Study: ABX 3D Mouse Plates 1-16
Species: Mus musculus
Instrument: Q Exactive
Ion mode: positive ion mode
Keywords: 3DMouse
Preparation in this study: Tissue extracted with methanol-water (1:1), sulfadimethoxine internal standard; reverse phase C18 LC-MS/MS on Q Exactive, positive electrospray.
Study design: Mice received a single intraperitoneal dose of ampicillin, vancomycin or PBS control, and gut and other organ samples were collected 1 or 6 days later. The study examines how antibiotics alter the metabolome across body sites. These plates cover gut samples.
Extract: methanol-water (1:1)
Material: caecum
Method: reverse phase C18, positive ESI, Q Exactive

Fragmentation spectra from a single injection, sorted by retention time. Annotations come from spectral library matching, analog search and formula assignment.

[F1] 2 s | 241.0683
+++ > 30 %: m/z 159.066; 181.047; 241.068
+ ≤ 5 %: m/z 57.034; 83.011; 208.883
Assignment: triacetin, CC(=O)OCC(COC(C)=O)OC(C)=O or a close isomer (C9H14O6, [M+Na]+). Class: Glycerolipids. Confidence 0.96.
Peaks:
- 159.066 = C7H11O4+ loss of C2H3NaO2
- 181.047 = C7H10NaO4+ loss of C2H4O2
- 241.068 = precursor
Structure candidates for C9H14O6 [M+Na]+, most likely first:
- 0.45 triacetin, CC(=O)OCC(COC(C)=O)OC(C)=O
- 0.55 none of these

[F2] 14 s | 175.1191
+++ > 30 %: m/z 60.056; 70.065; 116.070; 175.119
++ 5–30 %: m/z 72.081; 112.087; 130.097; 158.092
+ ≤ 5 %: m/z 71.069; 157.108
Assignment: C6H14N4O2, seen as [M+H]+. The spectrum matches Arginine, OC(=O)C(N)CCCNC(=N)N (MSI level 2).
Peaks:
- 70.065 = C4H8N+ loss of C2H7N3O2
- 72.081 = C4H10N+ loss of C2H5N3O2
- 112.087 = C5H10N3+ loss of CH5NO2
- 116.070 = C5H10NO2+ from *CCCC(N)C(=O)O
- 130.097 = C5H12N3O+ loss of CH3NO
- 157.108 = C6H13N4O+ loss of H2O
- 158.092 = C6H12N3O2+ loss of NH3
- 175.119 = precursor

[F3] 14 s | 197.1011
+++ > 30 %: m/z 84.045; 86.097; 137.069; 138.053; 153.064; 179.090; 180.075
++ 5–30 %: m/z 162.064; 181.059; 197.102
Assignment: Level 3: C6H14N4O2 | [M+Na]+ | Arginine or isomer | N=C(N)NCCCC(N)C(=O)O.
Peaks:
- 137.069 = C5H10N2NaO+ loss of CH4N2O
- 138.053 = C5H9NNaO2+ loss of CH5N3
- 179.090 = C6H12N4NaO+ loss of H2O
- 180.075 = C6H11N3NaO2+ loss of NH3
- 197.102 = precursor

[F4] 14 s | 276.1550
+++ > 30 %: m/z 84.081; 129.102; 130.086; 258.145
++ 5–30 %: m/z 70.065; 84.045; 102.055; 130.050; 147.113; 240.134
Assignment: C11H22N3O5+; most likely C11H21N3O5 as [M+H]+. No structure assigned. Class: Carboxylic acids and derivatives. Confidence 0.99.
Peaks:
- 70.065 = C4H8N+
- 84.045 = C4H6NO+ loss of C7H16N2O4
- 84.081 = C5H10N+ loss of C6H12N2O5
- 102.055 = C4H8NO2+ loss of C7H14N2O3
- 129.102 = C6H13N2O+ loss of C5H9NO4
- 130.050 = C5H8NO3+ loss of C6H14N2O2
- 130.086 = C6H12NO2+ loss of C5H10N2O3
- 147.113 = C6H15N2O2+ loss of C5H7NO3
- 240.134 = C11H18N3O3+ loss of 2 H2O
- 258.145 = C11H20N3O4+ loss of H2O
Structure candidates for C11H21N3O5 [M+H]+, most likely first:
- 0.44 H-Glu-Lys-OH, NCCCCC(NC(=O)C(N)CCC(=O)O)C(=O)O
- 0.20 gamma-Glutamyllysine, NCCCCC(NC(=O)CCC(N)C(=O)O)C(=O)O
- 0.11 lysylglutamic acid, NCCCCC(N)C(=O)NC(CCC(=O)O)C(=O)O
- 0.25 none of these

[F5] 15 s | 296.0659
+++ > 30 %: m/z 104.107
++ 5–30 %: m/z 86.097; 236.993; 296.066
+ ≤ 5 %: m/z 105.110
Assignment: Best structure, with high confidence: Glycero-3-phosphocholine, C[N+](C)(C)CCOP(=O)([O-])OCC(O)CO (C8H20NO6P, [M+K]+). Confidence 0.95.
Peaks:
- 86.097 = C5H12N+
- 104.107 = C5H14NO+ choline
- 236.993 = C5H11KO6P+ from *CCOP(=O)([O-])OCC(O)CO
- 296.066 = precursor
Structure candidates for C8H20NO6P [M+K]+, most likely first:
- 0.95 Glycero-3-phosphocholine, C[N+](C)(C)CCOP(=O)([O-])OCC(O)CO
- 0.05 none of these

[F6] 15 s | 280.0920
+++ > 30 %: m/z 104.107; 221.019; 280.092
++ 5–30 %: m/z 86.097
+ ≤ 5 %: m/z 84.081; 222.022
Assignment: Best structure, with high confidence: Glycero-3-phosphocholine, C[N+](C)(C)CCOP(=O)([O-])OCC(O)CO (C8H20NO6P, [M+Na]+). Confidence 0.98.
Peaks:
- 86.097 = C5H12N+ loss of C3H8NaO6P
- 104.107 = C5H14NO+ choline
- 221.019 = C5H11NaO6P+ from *CCOP(=O)([O-])OCC(O)CO
- 280.092 = precursor
Structure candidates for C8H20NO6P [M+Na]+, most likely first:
- 0.98 Glycero-3-phosphocholine, C[N+](C)(C)CCOP(=O)([O-])OCC(O)CO
- 0.02 none of these

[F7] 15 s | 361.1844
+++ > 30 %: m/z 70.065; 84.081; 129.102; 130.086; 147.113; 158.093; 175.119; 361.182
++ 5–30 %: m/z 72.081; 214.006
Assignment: C13H25N6O6+; most likely C13H24N6O6 as [M+H]+. No structure assigned. Class: Polypeptides. Confidence 0.96.
Peaks:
- 70.065 = C4H8N+
- 72.081 = C4H10N+
- 84.081 = C5H10N+
- 129.102 = C6H13N2O+
- 130.086 = C6H12NO2+
- 147.113 = C6H15N2O2+
- 158.093 = C6H12N3O2+
- 175.119 = C6H15N4O2+ loss of C7H10N2O4
- 361.182 = precursor

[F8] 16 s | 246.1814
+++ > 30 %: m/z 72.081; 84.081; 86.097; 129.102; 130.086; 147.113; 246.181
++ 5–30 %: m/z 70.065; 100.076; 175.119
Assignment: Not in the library, but it fragments like Lysyl-Isoleucine (CCC(C)C(NC(=O)C(N)CCCCN)C(=O)O) offset by -14.0157 = -CH2. Formula C11H23N3O3, [M+H]+. The formula is firmer than the structure.
Peaks:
- 70.065 = C4H8N+ loss of C7H16N2O3
- 72.081 = C4H10N+ loss of C7H14N2O3
- 84.081 = C5H10N+ loss of C6H14N2O3
- 86.097 = C5H12N+ loss of C6H12N2O3
- 100.076 = C5H10NO+ loss of C6H14N2O2
- 129.102 = C6H13N2O+ loss of C5H11NO2
- 130.086 = C6H12NO2+ loss of C5H12N2O
- 147.113 = C6H15N2O2+ loss of C5H9NO
- 246.181 = precursor

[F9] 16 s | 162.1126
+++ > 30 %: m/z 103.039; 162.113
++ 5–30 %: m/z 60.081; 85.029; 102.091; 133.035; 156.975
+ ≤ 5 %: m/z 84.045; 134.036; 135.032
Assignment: The ion is C7H16NO3+. Confidence 1.00.
Peaks:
- 60.081 = C3H10N+ loss of C4H6O3
- 84.045 = C4H6NO+ loss of C3H10O2
- 85.029 = C4H5O2+ loss of C3H11NO
- 102.091 = C5H12NO+ loss of C2H4O2
- 103.039 = C4H7O3+ loss of C3H9N
- 162.113 = precursor

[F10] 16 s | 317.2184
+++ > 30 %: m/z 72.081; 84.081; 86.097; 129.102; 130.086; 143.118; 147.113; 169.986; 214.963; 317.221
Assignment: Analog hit: isoleucylisoleucyllysine | CCC(C)C(N)C(=O)NC(C(=O)NC(CCCCN)C(=O)O)C(C)CC | [M+H]+ | delta -56.0626 | -C4H8. Likely C14H28N4O4, observed as [M+H]+. The scaffold is a hypothesis.
Peaks:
- 72.081 = C4H10N+
- 84.081 = C5H10N+
- 86.097 = C5H12N+
- 129.102 = C6H13N2O+ loss of C8H16N2O3
- 130.086 = C6H12NO2+ loss of C8H17N3O2
- 143.118 = C7H15N2O+ loss of C7H14N2O3
- 147.113 = C6H15N2O2+ loss of C8H14N2O2
- 317.221 = precursor

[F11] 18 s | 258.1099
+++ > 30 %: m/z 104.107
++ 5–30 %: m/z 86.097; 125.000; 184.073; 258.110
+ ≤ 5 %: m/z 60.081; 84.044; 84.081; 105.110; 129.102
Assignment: [M]+ of Glycero-3-phosphocholine (C8H21NO6P); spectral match. C[N+](C)(C)CCOP(=O)(O)OCC(O)CO.
Peaks:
- 60.081 = C3H10N+ loss of C5H11O6P
- 86.097 = C5H12N+ loss of C3H9O6P
- 104.107 = C5H14NO+ loss of C3H7O5P
- 125.000 = C2H6O4P+ loss of C6H15NO2
- 184.073 = C5H15NO4P+ loss of C3H6O2
- 258.110 = precursor

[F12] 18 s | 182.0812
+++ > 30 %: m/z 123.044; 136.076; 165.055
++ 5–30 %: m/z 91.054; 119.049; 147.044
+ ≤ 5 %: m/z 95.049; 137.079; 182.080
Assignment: Tyrosine, C9H11NO3, [M+H]+, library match (level 2). SMILES NC(Cc1ccc(O)cc1)C(=O)O.
Peaks:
- 91.054 = C7H7+ loss of C2H5NO3
- 95.049 = C6H7O+ loss of C3H5NO2
- 119.049 = C8H7O+ loss of CH5NO2
- 123.044 = C7H7O2+ loss of C2H5NO
- 136.076 = C8H10NO+ loss of CH2O2
- 147.044 = C9H7O2+ loss of H2O + NH3
- 165.055 = C9H9O3+ loss of NH3
- 182.080 = precursor

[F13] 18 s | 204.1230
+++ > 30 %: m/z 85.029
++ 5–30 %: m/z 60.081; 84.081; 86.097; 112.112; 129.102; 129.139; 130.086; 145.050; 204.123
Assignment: The ion is C9H18NO4+. Confidence 1.00.
Peaks:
- 60.081 = C3H10N+ loss of C6H8O4
- 84.081 = C5H10N+ loss of C4H8O4
- 85.029 = C4H5O2+ loss of C5H13NO2
- 86.097 = C5H12N+ loss of C4H6O4
- 112.112 = C7H14N+ loss of C2H4O4
- 130.086 = C6H12NO2+ loss of C3H6O2
- 145.050 = C6H9O4+ loss of C3H9N
- 204.123 = precursor

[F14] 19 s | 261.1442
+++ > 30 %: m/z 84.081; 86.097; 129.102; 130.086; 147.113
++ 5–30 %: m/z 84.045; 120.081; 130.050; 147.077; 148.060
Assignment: Formula C11H20N2O5, ion [M+H]+. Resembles Leu-Glu (CC(C)CC(N)C(=O)NC(CCC(=O)O)C(=O)O) but not peak for peak; possibly an isomer.
Peaks:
- 84.045 = C4H6NO+ loss of C7H15NO4
- 84.081 = C5H10N+ loss of C6H11NO5
- 86.097 = C5H12N+ loss of C6H9NO5
- 129.102 = C6H13N2O+ loss of C5H8O4
- 130.050 = C5H8NO3+ loss of C6H13NO2
- 130.086 = C6H12NO2+ loss of C5H9NO3
- 147.077 = C5H11N2O3+ loss of C6H10O2
- 147.113 = C6H15N2O2+ loss of C5H6O3
- 148.060 = C5H10NO4+ loss of C6H11NO

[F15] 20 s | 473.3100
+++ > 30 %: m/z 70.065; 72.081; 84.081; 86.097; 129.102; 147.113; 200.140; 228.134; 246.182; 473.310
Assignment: C21H41N6O6+; most likely C21H40N6O6 as [M+H]+. No structure assigned. Class: Polypeptides. Confidence 0.97.
Peaks:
- 70.065 = C4H8N+
- 72.081 = C4H10N+
- 84.081 = C5H10N+
- 86.097 = C5H12N+
- 129.102 = C6H13N2O+
- 147.113 = C6H15N2O2+
- 200.140 = C9H18N3O2+
- 228.134 = C10H18N3O3+
- 246.182 = C11H24N3O3+
- 473.310 = precursor
Structure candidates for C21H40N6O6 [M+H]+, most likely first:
- 0.17 CC(C)CC(NC(=O)C(N)CC(N)=O)C(=O)NC(C(=O)NC(CCCCN)C(=O)O)C(C)C (in silico)
- 0.05 CCC(C)C(NC(=O)C(N)CC(N)=O)C(=O)NC(C(=O)NC(CCCCN)C(=O)O)C(C)C (in silico)
- 0.78 none of these

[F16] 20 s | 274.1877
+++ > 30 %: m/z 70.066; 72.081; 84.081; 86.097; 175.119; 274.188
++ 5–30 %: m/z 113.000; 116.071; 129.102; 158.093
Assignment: C11H24N5O3+; most likely C11H23N5O3 as [M+H]+. No structure assigned. Class: Carboxylic acids and derivatives. Confidence 0.95.
Peaks:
- 70.066 = C4H8N+
- 72.081 = C4H10N+
- 84.081 = C5H10N+ loss of C6H14N4O3
- 86.097 = C5H12N+ loss of C6H12N4O3
- 116.071 = C5H10NO2+ loss of C6H14N4O
- 129.102 = C6H13N2O+ loss of C5H11N3O2
- 158.093 = C6H12N3O2+ loss of C5H12N2O
- 175.119 = C6H15N4O2+ loss of C5H9NO
- 274.188 = precursor
Structure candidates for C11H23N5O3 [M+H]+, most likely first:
- 0.06 Arg-Val, CC(C)C(NC(=O)C(N)CCCNC(=N)N)C(=O)O
- 0.04 Valylarginine, CC(C)C(N)C(=O)NC(CCCNC(=N)N)C(=O)O
- 0.90 none of these

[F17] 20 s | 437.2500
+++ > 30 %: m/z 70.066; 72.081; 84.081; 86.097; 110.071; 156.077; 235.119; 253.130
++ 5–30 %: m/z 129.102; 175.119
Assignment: C20H33N6O5+; most likely C20H32N6O5 as [M+H]+. No structure assigned. Confidence 0.93.
Peaks:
- 70.066 = C4H8N+
- 72.081 = C4H10N+
- 84.081 = C5H10N+
- 86.097 = C5H12N+
- 110.071 = C5H8N3+
- 129.102 = C6H13N2O+
- 156.077 = C6H10N3O2+
- 175.119 = C6H15N4O2+
- 235.119 = C11H15N4O2+
- 253.130 = C11H17N4O3+ loss of C9H16N2O2

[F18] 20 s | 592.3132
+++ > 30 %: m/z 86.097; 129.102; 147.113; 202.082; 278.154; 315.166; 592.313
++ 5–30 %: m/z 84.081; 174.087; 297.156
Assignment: C24H46N7O8S+; most likely C24H45N7O8S as [M+H]+. No structure assigned. Class: Polypeptides. Confidence 0.99.
Peaks:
- 84.081 = C5H10N+
- 86.097 = C5H12N+
- 129.102 = C6H13N2O+
- 147.113 = C6H15N2O2+
- 174.087 = C6H12N3O3+
- 202.082 = C7H12N3O4+
- 315.166 = C13H23N4O5+
- 592.313 = precursor
Structure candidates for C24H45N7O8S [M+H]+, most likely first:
- 0.44 CCC(C)C(NC(=O)C(CO)NC(=O)C(N)CC(N)=O)C(=O)NC(CCSC)C(=O)NC(CCCCN)C(=O)O
- 0.56 none of these

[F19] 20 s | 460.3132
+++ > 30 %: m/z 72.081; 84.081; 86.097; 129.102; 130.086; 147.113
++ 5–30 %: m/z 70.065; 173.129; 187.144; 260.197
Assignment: C21H42N5O6+; most likely C21H41N5O6 as [M+H]+. No structure assigned. Confidence 0.93.
Peaks:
- 70.065 = C4H8N+
- 72.081 = C4H10N+
- 84.081 = C5H10N+
- 86.097 = C5H12N+
- 129.102 = C6H13N2O+
- 130.086 = C6H12NO2+
- 147.113 = C6H15N2O2+
- 173.129 = C8H17N2O2+
- 187.144 = C9H19N2O2+
- 260.197 = C12H26N3O3+
Structure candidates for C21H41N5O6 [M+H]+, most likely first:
- 0.06 CC(C)CC(N)C(=O)NC(C(=O)NC(C(=O)NC(CCCCN)C(=O)O)C(C)C)C(C)O (in silico)
- 0.04 CC(C)CC(NC(=O)C(NC(=O)C(N)C(C)C)C(C)O)C(=O)NC(CCCCN)C(=O)O (in silico)
- 0.90 none of these

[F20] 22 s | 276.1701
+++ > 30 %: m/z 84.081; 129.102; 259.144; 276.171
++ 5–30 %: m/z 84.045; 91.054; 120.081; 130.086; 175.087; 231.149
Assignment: The ion is C15H22N3O2+. Confidence 1.00.
Peaks:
- 84.045 = C4H6NO+ loss of C11H16N2O
- 84.081 = C5H10N+ loss of C10H12N2O2
- 91.054 = C7H7+ loss of C8H15N3O2
- 120.081 = C8H10N+ loss of C7H12N2O2
- 129.102 = C6H13N2O+ loss of C9H9NO
- 130.086 = C6H12NO2+ loss of C9H10N2
- 175.087 = C10H11N2O+ loss of C5H11NO
- 231.149 = C14H19N2O+ loss of CH3NO
- 259.144 = C15H19N2O2+ loss of NH3
- 276.171 = precursor
Structure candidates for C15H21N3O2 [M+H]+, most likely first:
- 0.41 3-(4-aminobutyl)-6-benzylpiperazine-2,5-dione, NCCCCC1NC(=O)C(Cc2ccccc2)NC1=O
- 0.59 none of these

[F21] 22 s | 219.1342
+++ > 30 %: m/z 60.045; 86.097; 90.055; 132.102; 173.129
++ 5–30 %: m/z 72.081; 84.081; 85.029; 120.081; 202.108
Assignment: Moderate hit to Serylleucine, CC(C)CC(NC(=O)C(N)CO)C(=O)O; C9H18N2O4 as [M+H]+. The formula is firmer than the structure. The spectrum does not separate it from Ser-Ile (CCC(C)C(NC(=O)C(N)CO)C(=O)O).
Peaks:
- 60.045 = C2H6NO+ loss of C7H13NO3
- 72.081 = C4H10N+ loss of C5H9NO4
- 86.097 = C5H12N+ loss of C4H7NO4
- 90.055 = C3H8NO2+ loss of C6H11NO2
- 132.102 = C6H14NO2+ loss of C3H5NO2
- 173.129 = C8H17N2O2+ loss of CH2O2
- 202.108 = C9H16NO4+ loss of NH3

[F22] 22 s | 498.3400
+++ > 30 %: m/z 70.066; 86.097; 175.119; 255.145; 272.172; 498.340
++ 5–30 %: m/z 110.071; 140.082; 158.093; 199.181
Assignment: The ion is C23H44N7O5+. Confidence 1.00.
Peaks:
- 70.066 = C4H8N+
- 86.097 = C5H12N+
- 110.071 = C5H8N3+
- 140.082 = C6H10N3O+
- 158.093 = C6H12N3O2+
- 175.119 = C6H15N4O2+
- 199.181 = C11H23N2O+
- 255.145 = C11H19N4O3+
- 272.172 = C11H22N5O3+
- 498.340 = precursor

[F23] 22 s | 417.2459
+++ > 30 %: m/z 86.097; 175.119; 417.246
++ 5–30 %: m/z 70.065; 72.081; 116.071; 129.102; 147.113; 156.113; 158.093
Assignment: C17H33N6O6+; most likely C17H32N6O6 as [M+H]+. No structure assigned. Confidence 0.97.
Peaks:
- 70.065 = C4H8N+
- 72.081 = C4H10N+
- 86.097 = C5H12N+
- 116.071 = C5H10NO2+
- 129.102 = C6H13N2O+
- 147.113 = C6H15N2O2+
- 156.113 = C7H14N3O+
- 158.093 = C6H12N3O2+
- 175.119 = C6H15N4O2+
- 417.246 = precursor

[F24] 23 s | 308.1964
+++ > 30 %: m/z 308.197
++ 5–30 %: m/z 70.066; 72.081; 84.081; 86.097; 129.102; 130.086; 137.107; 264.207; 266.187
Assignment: Ion formula probably C16H26N3O3+. Possibly formed in the source. Confidence 0.70.
Peaks:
- 70.066 = C4H8N+
- 72.081 = C4H10N+
- 84.081 = C5H10N+
- 86.097 = C5H12N+
- 129.102 = C6H13N2O+ loss of C10H13NO2
- 130.086 = C6H12NO2+ loss of C10H14N2O
- 137.107 = C8H13N2+ loss of C8H13NO3
- 264.207 = C15H26N3O+ loss of CO2
- 266.187 = C14H24N3O2+ loss of C2H2O
- 308.197 = precursor

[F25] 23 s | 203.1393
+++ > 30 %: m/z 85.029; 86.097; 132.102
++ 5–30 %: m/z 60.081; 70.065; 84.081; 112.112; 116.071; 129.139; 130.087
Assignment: C9H19N2O3+; most likely C9H18N2O3 as [M+H]+. No structure assigned. Confidence 0.93.
Peaks:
- 60.081 = C3H10N+ loss of C6H9NO3
- 70.065 = C4H8N+ loss of C5H11NO3
- 84.081 = C5H10N+ loss of C4H9NO3
- 85.029 = C4H5O2+ loss of C5H14N2O
- 86.097 = C5H12N+ loss of C4H7NO3
- 112.112 = C7H14N+ loss of C2H5NO3
- 116.071 = C5H10NO2+ loss of C4H9NO
- 129.139 = C7H17N2+ loss of C2H2O3
- 130.087 = C6H12NO2+ loss of C3H7NO
- 132.102 = C6H14NO2+ loss of C3H5NO
Structure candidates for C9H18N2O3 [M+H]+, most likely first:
- 0.13 Ala-Ile, CCC(C)C(NC(=O)C(C)N)C(=O)O
- 0.04 Ala-Leu, CC(C)CC(NC(=O)C(C)N)C(=O)O
- 0.83 none of these

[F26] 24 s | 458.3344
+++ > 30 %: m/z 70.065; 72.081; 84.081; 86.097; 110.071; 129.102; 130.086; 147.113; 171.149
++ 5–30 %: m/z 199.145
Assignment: C22H44N5O5+; most likely C22H43N5O5 as [M+H]+. No structure assigned. Confidence 0.91.
Peaks:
- 70.065 = C4H8N+
- 72.081 = C4H10N+
- 84.081 = C5H10N+
- 86.097 = C5H12N+
- 110.071 = C5H8N3+
- 129.102 = C6H13N2O+
- 130.086 = C6H12NO2+
- 147.113 = C6H15N2O2+
- 171.149 = C9H19N2O+
- 199.145 = C10H19N2O2+
Structure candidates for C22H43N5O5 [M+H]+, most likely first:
- 0.08 CC(C)CC(NC(=O)C(NC(=O)C(N)C(C)C)C(C)C)C(=O)NC(CCCCN)C(=O)O (in silico)
- 0.03 CCC(C)C(NC(=O)C(NC(=O)C(N)C(C)C)C(C)C)C(=O)NC(CCCCN)C(=O)O (in silico)
- 0.89 none of these

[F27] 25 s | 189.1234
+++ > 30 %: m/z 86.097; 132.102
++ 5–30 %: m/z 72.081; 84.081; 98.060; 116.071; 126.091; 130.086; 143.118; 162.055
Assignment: [M+H]+ of C8H16N2O3. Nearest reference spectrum Gly-Ile, CCC(C)C(NC(=O)CN)C(=O)O; the fit is partial, so an isomer is as likely.
Peaks:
- 72.081 = C4H10N+ loss of C4H7NO3
- 84.081 = C5H10N+ loss of C3H7NO3
- 86.097 = C5H12N+ loss of C3H5NO3
- 116.071 = C5H10NO2+ loss of C3H7NO
- 126.091 = C7H12NO+ loss of CH5NO2
- 130.086 = C6H12NO2+ loss of C2H5NO
- 132.102 = C6H14NO2+ loss of C2H3NO
- 143.118 = C7H15N2O+ loss of CH2O2

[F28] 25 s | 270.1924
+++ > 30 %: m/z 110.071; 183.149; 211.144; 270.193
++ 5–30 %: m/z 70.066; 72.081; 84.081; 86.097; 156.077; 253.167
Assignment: C12H24N5O2+; most likely C12H23N5O2 as [M+H]+. No structure assigned. Confidence 0.94.
Peaks:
- 70.066 = C4H8N+
- 72.081 = C4H10N+ loss of C8H14N4O2
- 84.081 = C5H10N+ loss of C7H14N4O2
- 86.097 = C5H12N+ loss of C7H12N4O2
- 110.071 = C5H8N3+ loss of C7H16N2O2
- 156.077 = C6H10N3O2+ loss of C6H14N2
- 183.149 = C10H19N2O+ loss of C2H5N3O
- 211.144 = C11H19N2O2+ loss of CH5N3
- 253.167 = C12H21N4O2+ loss of NH3
- 270.193 = precursor
Structure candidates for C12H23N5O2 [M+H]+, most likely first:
- 0.19 cyclo(L-Leu-Arg), CC(C)CC1NC(=O)C(CCCNC(=N)N)NC1=O
- 0.07 CCC(C)C1NC(=O)C(CCCNC(=N)N)NC1=O (in silico)
- 0.74 none of these

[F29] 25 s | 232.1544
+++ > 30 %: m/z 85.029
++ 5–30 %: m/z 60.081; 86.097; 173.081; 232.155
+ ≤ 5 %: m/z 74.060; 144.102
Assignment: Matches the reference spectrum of CAR 4:0: C11H22NO4, ion [M]+.
Peaks:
- 60.081 = C3H10N+ loss of C8H12O4
- 85.029 = C4H5O2+ loss of C7H17NO2
- 144.102 = C7H14NO2+ loss of C4H8O2
- 173.081 = C8H13O4+ loss of C3H9N
- 232.155 = precursor

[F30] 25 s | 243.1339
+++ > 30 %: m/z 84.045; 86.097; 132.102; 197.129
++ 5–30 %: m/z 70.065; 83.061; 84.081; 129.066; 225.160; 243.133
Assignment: The ion is C11H19N2O4+. Confidence 1.00.
Peaks:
- 70.065 = C4H8N+ loss of C7H11NO4
- 83.061 = C4H7N2+ loss of C7H12O4
- 84.045 = C4H6NO+ loss of C7H13NO3
- 84.081 = C5H10N+ loss of C6H9NO4
- 86.097 = C5H12N+ loss of C6H7NO4
- 129.066 = C5H9N2O2+ loss of C6H10O2
- 132.102 = C6H14NO2+ loss of C5H5NO2
- 197.129 = C10H17N2O2+ loss of CH2O2
- 243.133 = precursor

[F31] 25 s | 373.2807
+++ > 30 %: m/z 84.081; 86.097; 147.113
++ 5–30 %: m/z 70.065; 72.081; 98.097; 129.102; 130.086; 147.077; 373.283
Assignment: Formula C18H36N4O4, ion [M+H]+. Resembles isoleucylisoleucyllysine (CCC(C)C(N)C(=O)NC(C(=O)NC(CCCCN)C(=O)O)C(C)CC) but not peak for peak; possibly an isomer.
Peaks:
- 70.065 = C4H8N+
- 72.081 = C4H10N+
- 84.081 = C5H10N+
- 86.097 = C5H12N+
- 129.102 = C6H13N2O+
- 130.086 = C6H12NO2+
- 147.113 = C6H15N2O2+
- 373.283 = precursor

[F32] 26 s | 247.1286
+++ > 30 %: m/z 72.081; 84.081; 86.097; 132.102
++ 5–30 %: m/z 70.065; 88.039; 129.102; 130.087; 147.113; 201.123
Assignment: The ion is C10H19N2O5+. Class: Carboxylic acids and derivatives. Possibly formed in the source. Confidence 1.00.
Peaks:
- 70.065 = C4H8N+ loss of C6H11NO5
- 72.081 = C4H10N+ loss of C6H9NO5
- 84.081 = C5H10N+ loss of C5H9NO5
- 86.097 = C5H12N+ loss of C5H7NO5
- 88.039 = C3H6NO2+ loss of C7H13NO3
- 129.102 = C6H13N2O+ loss of C4H6O4
- 130.087 = C6H12NO2+ loss of C4H7NO3
- 132.102 = C6H14NO2+ loss of C4H5NO3
- 147.113 = C6H15N2O2+ loss of C4H4O3
- 201.123 = C9H17N2O3+ loss of CH2O2

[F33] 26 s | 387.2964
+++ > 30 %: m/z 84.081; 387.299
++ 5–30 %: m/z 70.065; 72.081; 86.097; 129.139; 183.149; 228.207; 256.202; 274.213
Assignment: C19H39N4O4+; most likely C19H38N4O4 as [M+H]+. No structure assigned. Confidence 0.98.
Peaks:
- 70.065 = C4H8N+
- 72.081 = C4H10N+
- 84.081 = C5H10N+
- 86.097 = C5H12N+
- 129.139 = C7H17N2+
- 183.149 = C10H19N2O+
- 228.207 = C12H26N3O+ loss of C7H13NO3
- 256.202 = C13H26N3O2+ loss of C6H13NO2
- 274.213 = C13H28N3O3+ loss of C6H11NO
- 387.299 = precursor

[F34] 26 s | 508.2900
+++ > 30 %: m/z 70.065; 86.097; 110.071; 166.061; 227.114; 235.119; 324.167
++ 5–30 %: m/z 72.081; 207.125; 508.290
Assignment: C23H38N7O6+; most likely C23H37N7O6 as [M+H]+. No structure assigned. Confidence 0.91.
Peaks:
- 70.065 = C4H8N+
- 72.081 = C4H10N+
- 86.097 = C5H12N+
- 110.071 = C5H8N3+
- 166.061 = C7H8N3O2+
- 207.125 = C10H15N4O+
- 227.114 = C9H15N4O3+
- 235.119 = C11H15N4O2+
- 324.167 = C14H22N5O4+ loss of C9H16N2O2
- 508.290 = precursor
Structure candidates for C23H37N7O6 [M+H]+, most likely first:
- 0.28 CC(C)CC(NC(=O)C(C)N)C(=O)N1CCCC1C(=O)NC(Cc1c[nH]cn1)C(=O)NC(C)C(=O)O
- 0.08 CCC(C)C(NC(=O)C(C)N)C(=O)N1CCCC1C(=O)NC(Cc1cnc[nH]1)C(=O)NC(C)C(=O)O (in silico)
- 0.64 none of these

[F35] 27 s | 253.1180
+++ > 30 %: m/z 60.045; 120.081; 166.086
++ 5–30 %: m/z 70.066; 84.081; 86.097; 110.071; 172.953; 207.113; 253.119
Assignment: Putatively Ser-phe (C12H16N2O4, [M+H]+): NC(CO)C(=O)NC(Cc1ccccc1)C(=O)O.
Peaks:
- 60.045 = C2H6NO+ loss of C10H11NO3
- 70.066 = C4H8N+ loss of C8H9NO4
- 84.081 = C5H10N+ loss of C7H7NO4
- 86.097 = C5H12N+ loss of C7H5NO4
- 120.081 = C8H10N+ phenylalanine immonium
- 166.086 = C9H12NO2+ from *NC(Cc1ccccc1)C(=O)O
- 207.113 = C11H15N2O2+ loss of CH2O2
- 253.119 = precursor

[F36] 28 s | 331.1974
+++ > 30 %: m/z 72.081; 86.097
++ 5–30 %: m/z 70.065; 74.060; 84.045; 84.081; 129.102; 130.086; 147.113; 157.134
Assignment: C14H27N4O5+; most likely C14H26N4O5 as [M+H]+. No structure assigned. Confidence 0.96.
Peaks:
- 70.065 = C4H8N+
- 72.081 = C4H10N+
- 74.060 = C3H8NO+
- 84.045 = C4H6NO+
- 84.081 = C5H10N+
- 86.097 = C5H12N+
- 129.102 = C6H13N2O+
- 130.086 = C6H12NO2+
- 147.113 = C6H15N2O2+ loss of C8H12N2O3
- 157.134 = C8H17N2O+ loss of C6H10N2O4
Structure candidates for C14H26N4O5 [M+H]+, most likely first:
- 0.16 Leu-Gln-Ala, CC(C)CC(N)C(=O)NC(CCC(N)=O)C(=O)NC(C)C(=O)O
- 0.06 Ile-Gln-Ala, CCC(C)C(N)C(=O)NC(CCC(N)=O)C(=O)NC(C)C(=O)O
- 0.78 none of these

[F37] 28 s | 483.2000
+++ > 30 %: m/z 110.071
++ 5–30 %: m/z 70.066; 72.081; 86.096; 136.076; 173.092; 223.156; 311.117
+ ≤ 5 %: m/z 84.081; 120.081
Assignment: C20H31N6O6S+; most likely C20H30N6O6S as [M+H]+. No structure assigned. Confidence 0.98.
Peaks:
- 70.066 = C4H8N+
- 72.081 = C4H10N+
- 84.081 = C5H10N+
- 86.096 = C5H12N+
- 110.071 = C5H8N3+
- 120.081 = C8H10N+
- 136.076 = C8H10NO+
- 173.092 = C7H13N2O3+
- 223.156 = C11H19N4O+
- 311.117 = C13H19N4O3S+ loss of C7H12N2O3
Structure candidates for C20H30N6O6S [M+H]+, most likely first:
- 0.23 CSCCC(NC(C)=O)C(=O)NC(Cc1cnc[nH]1)C(=O)N1CCCC1C(=O)NCC(=O)O (in silico)
- 0.77 none of these

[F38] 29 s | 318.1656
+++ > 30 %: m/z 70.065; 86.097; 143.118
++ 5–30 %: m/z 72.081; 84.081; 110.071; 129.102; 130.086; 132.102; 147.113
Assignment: C13H24N3O6+; most likely C13H23N3O6 as [M+H]+. No structure assigned. Class: Polypeptides. Confidence 0.96.
Peaks:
- 70.065 = C4H8N+
- 72.081 = C4H10N+
- 84.081 = C5H10N+
- 86.097 = C5H12N+
- 110.071 = C5H8N3+
- 129.102 = C6H13N2O+ loss of C7H11NO5
- 130.086 = C6H12NO2+ loss of C7H12N2O4
- 132.102 = C6H14NO2+ loss of C7H10N2O4
- 143.118 = C7H15N2O+ loss of C6H9NO5
- 147.113 = C6H15N2O2+ loss of C7H9NO4
